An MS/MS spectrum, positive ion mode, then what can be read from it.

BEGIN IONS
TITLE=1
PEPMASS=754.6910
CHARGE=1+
102.1279 100
565.5187 57 C36H69O4+ (loss of C10H23NO2)
228.9672 48
100.8622 25
550.7176 25
175.9217 24
END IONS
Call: Composition C46H92NO6+; not identified further. Likely class: Glycerolipids. (p = 0.99). Eluted at 11.1 min. CE 23.

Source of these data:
Sample origin: Homo sapiens
Mass spectrometer: Thermo Orbitrap Exploris 240
Material: cultured fibroblast cells
Time: 48 hours post infection
Treatment: mock infection
Strain: HFF-hTERT fibroblasts
Sample metadata: infection status: Uninfected; chromatography: Reversed phase; Phenomenex Kinetex C18 (100 x 2.1mm,2.6um)
Data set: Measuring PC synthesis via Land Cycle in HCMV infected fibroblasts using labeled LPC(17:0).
